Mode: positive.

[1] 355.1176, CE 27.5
355.117 999 precursor
337.107 443 C20H17O5+ (H2O lost)
151.039 63 C8H7O3+
319.098 63 C20H15O4+ (2 H2O lost)
215.034 59 C12H7O4+
322.084 53 C19H14O5+•
177.055 52 C10H9O3+
269.080 46 C16H13O4+ (C4H6O2 lost)
295.096 46 C18H15O4+ (C2H4O2 lost)
321.075 43
-> Likely formula C20H18O6 ([M+H]+, ion C20H19O6+). Estimated probability 0.84.

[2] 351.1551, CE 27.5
351.155 999 precursor
215.118 206 C13H15N2O+
315.134 193 C17H19N2O4+ (2 H2O lost)
333.145 189 C17H21N2O5+ (H2O lost)
242.105 128 C14H14N2O2+•
219.113 108 C12H15N2O2+
213.102 101 C13H13N2O+
201.103 83 C12H13N2O+
200.094 79 C12H12N2O+•
297.124 70 C17H17N2O3+ (3 H2O lost)
-> Likely formula C17H22N2O6 ([M+H]+, ion C17H23N2O6+). Estimated probability 0.80.

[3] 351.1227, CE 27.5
351.123 999 precursor
321.076 203 C19H13O5+ (C2H6 lost)
336.099 114 C20H16O5+•
293.080 107 C18H13O4+ (C3H6O lost)
177.055 55 C10H9O3+
333.112 45 C21H17O4+ (H2O lost)
223.076 29 C15H11O2+
318.089 28 C20H14O4+•
319.097 28 C20H15O4+ (CH4O lost)
251.071 27 C16H11O3+
-> Likely formula C21H18O5 ([M+H]+, ion C21H19O5+). Estimated probability 0.92.

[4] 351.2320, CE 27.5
91.055 999 C7H7+
227.107 934 C15H15O2+
351.233 43 precursor
105.070 36
69.071 31
81.071 27
-> Likely formula C24H30O2 ([M+H]+, ion C24H31O2+). Likely class: Stilbenes. Estimated probability 0.97.
Ranked candidates for C24H30O2 [M+H]+: CC(C)=CCCC(C)=CCc1c(O)cc(CCc2ccccc2)cc1O (0.20); CC1CCC2C(C1)c1c(O)cc(CCc3ccccc3)cc1OC2(C)C (0.04); CC(C)=CCCC(C)=CCc1c(O)cc(O)cc1CCc1ccccc1 (0.03); other (0.73)

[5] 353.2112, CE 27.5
91.055 999 C7H7+
229.086 420 C14H13O3+
353.211 75 precursor
69.071 39
81.071 38
105.070 28
67.055 26
243.102 26
95.086 25
217.086 25
-> Composition C23H29O3+; not identified further. Estimated probability 0.99.

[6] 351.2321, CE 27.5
351.232 999 precursor
81.071 598 C6H9+
215.107 444 C14H15O2+
91.055 381 C7H7+
69.071 311 C5H9+
95.086 215 C7H11+
124.052 208 C7H8O2+•
214.099 145 C14H14O2+•
227.107 138 C15H15O2+
105.070 133 C8H9+
-> Likely formula C24H30O2 ([M+H]+, ion C24H31O2+). Likely class: Prenol lipids. Estimated probability 0.94.
Ranked candidates for C24H30O2 [M+H]+: CC(C)=CCCC(C)=CCCc1cc(=O)cc(CCc2ccccc2)o1 (in silico) (0.13); CC(C)=CCCC(C)=CCc1c(O)cc(CCc2ccccc2)cc1O (0.13); other (0.74)

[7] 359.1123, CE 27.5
359.113 999 precursor
329.066 373 C17H13O7+ (C2H6 lost)
301.071 199 C16H13O6+ (C3H6O lost)
344.089 89 C18H16O7+•
283.060 83 C16H11O5+ (C3H8O2 lost)
313.071 75 C17H13O6+ (C2H6O lost)
299.092 65 C17H15O5+ (C2H4O2 lost)
273.076 57 C15H13O5+ (C4H6O2 lost)
220.037 50
151.039 46 C8H7O3+
-> Level 3: related to the [M+H]+ ion of 3,6,3',4'-tetramethoxyflavone, COc1ccc2oc(-c3ccc(OC)c(OC)c3)c(OC)c(=O)c2c1, with +O (+15.9949 Da). So [M+H]+ of C19H18O7. Treat the relationship as a lead only.

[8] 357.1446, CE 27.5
204.066 999 C11H10NO3+
172.039 722 C10H6NO2+
144.044 232 C9H6NO+
116.050 129 C8H6N+
162.055 66 C9H8NO2+
89.039 30
166.087 23
136.076 22
122.060 21
137.060 20
-> Likely formula C19H20N2O5 ([M+H]+, ion C19H21N2O5+). Estimated probability 0.76.

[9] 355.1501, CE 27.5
164.071 999 C9H10NO2+
182.081 750 C9H12NO3+
136.076 571 C8H10NO+
110.060 184 C6H8NO+
126.055 85 C6H8NO2+
82.066 63 C5H8N+
319.130 49 C16H19N2O5+ (2 H2O lost)
152.071 28
302.102 27
138.055 25
-> Formula C16H22N2O7 ([M+H]+), rings plus double bonds: 7. No structure assigned.

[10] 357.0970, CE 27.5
357.097 999 precursor
325.071 712 C18H13O6+ (CH4O lost)
329.102 712 C18H17O6+ (CO lost)
191.070 400 C11H11O3+
297.076 329 C17H13O5+ (C2H4O2 lost)
282.052 251 C16H10O5+•
147.044 139 C9H7O2+
313.071 127 C17H13O6+ (C2H4O lost)
151.039 121 C8H7O3+
326.079 112 C18H14O6+•
-> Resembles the [M+H-H2O]+ spectrum of 12a-hydroxy-2,3,9-trimethoxy-6,6a-dihydrochromeno[3,4-b]chromen-12-one (COc1ccc2c(c1)OC1COc3cc(OC)c(OC)cc3C1(O)C2=O, m/z 341.1020); the precursor differs by +O. Ion formula C19H17O7+. Most simply an extra oxygen (hydroxylated or oxidized form), position undetermined. The formula is firmer than the structure.

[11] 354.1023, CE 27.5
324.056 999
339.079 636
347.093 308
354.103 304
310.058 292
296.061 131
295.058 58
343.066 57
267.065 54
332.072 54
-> Not annotated.

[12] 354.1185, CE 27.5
174.055 999 C10H8NO2+
192.066 556 C10H10NO3+
354.119 438 precursor
146.060 193 C9H8NO+
164.071 90 C9H10NO2+
118.066 65 C8H8N+
122.060 54 C7H8NO+
193.050 50 C10H9O4+
85.029 45 C4H5O2+
94.066 44 C6H8N+
-> Composition C16H20NO8+; not identified further. Estimated probability 1.00.

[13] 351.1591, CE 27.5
253.086 999 C16H13O3+ (C6H10O lost)
91.055 874 C7H7+
351.159 417 precursor
175.039 165 C10H7O3+
81.071 106 C6H9+
225.091 99 C15H13O2+
333.148 94 C22H21O3+ (H2O lost)
255.102 92 C16H15O3+ (C6H8O lost)
235.076 83 C16H11O2+
179.086 78 C14H11+
-> Composition C22H23O4+; not identified further. Estimated probability 0.97.

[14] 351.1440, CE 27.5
153.055 999 C8H9O3+
161.060 694 C10H9O2+
167.070 662 C9H11O3+
105.070 557 C8H9+
197.081 553 C10H13O4+
133.065 462 C9H9O+
107.050 443 C7H7O+
193.086 309 C11H13O3+
79.055 251 C6H7+
191.070 220 C11H11O3+
-> Likely formula C18H22O7 ([M+H]+, ion C18H23O7+). Estimated probability 0.92.

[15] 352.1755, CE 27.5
147.044 999 C9H7O2+
206.139 420 C9H20NO4+
119.050 320 C8H7O+
352.176 137 precursor
91.055 116 C7H7+
128.107 110 C7H14NO+
156.102 106 C8H14NO2+
174.113 105 C8H16NO3+
188.128 92 C9H18NO3+
83.050 51 C5H7O+
-> Likely formula C18H25NO6 ([M+H]+, ion C18H26NO6+). Estimated probability 0.91.

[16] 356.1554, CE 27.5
85.029 999 C4H5O2+
105.019 877 C3H5O4+
127.039 662 C6H7O3+
87.008 515 C3H3O3+
69.034 409 C4H5O+
97.029 310 C5H5O2+
145.050 266 C6H9O4+
109.029 245 C6H5O2+
81.034 194 C5H5O+
231.050 177
-> Likely formula C13H22O10 ([M+NH4]+, ion C13H26NO10+). Estimated probability 0.99.

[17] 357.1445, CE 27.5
204.066 999 C11H10NO3+
172.039 631 C10H6NO2+
144.044 198 C9H6NO+
116.050 101 C8H6N+
162.055 52 C9H8NO2+
137.060 31
166.087 22
-> Likely formula C19H20N2O5 ([M+H]+, ion C19H21N2O5+). Estimated probability 0.76.

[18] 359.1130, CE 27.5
191.070 999 C11H11O3+
151.039 785 C8H7O3+
359.113 539 precursor
192.078 504 C11H12O3+•
177.055 475 C10H9O3+
121.065 312 C8H9O+
151.075 308 C9H11O2+
179.070 272 C10H11O3+
181.050 196 C9H9O4+
205.050 187 C11H9O4+
-> Likely formula C19H18O7 ([M+H]+, ion C19H19O7+). Estimated probability 0.84.

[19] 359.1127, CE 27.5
191.070 999 C11H11O3+
151.039 813 C8H7O3+
192.078 597 C11H12O3+•
359.113 534 precursor
177.055 470 C10H9O3+
121.065 311 C8H9O+
151.076 310 C9H11O2+
181.050 282 C9H9O4+
179.070 271 C10H11O3+
205.050 235 C11H9O4+
-> Likely formula C19H18O7 ([M+H]+, ion C19H19O7+). Estimated probability 0.84.

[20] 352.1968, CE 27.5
352.197 999 precursor
116.107 652 C6H14NO+
188.128 419 C9H18NO3+
320.171 284 C14H26NO7+ (CH4O lost)
97.065 236 C6H9O+
128.107 199 C7H14NO+
125.060 176 C7H9O2+
98.097 151 C6H12N+
274.165 150 C13H24NO5+ (C2H6O3 lost)
111.044 144 C6H7O2+
-> Tentative composition C15H30NO8+. Estimated probability 0.90.

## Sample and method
Organism listed for the study: Amorpha fruticosa
Instrument: Q Exactive
Study: Reference metabolome of Amorpha fruticosa, several tissues, redundant spectra removed
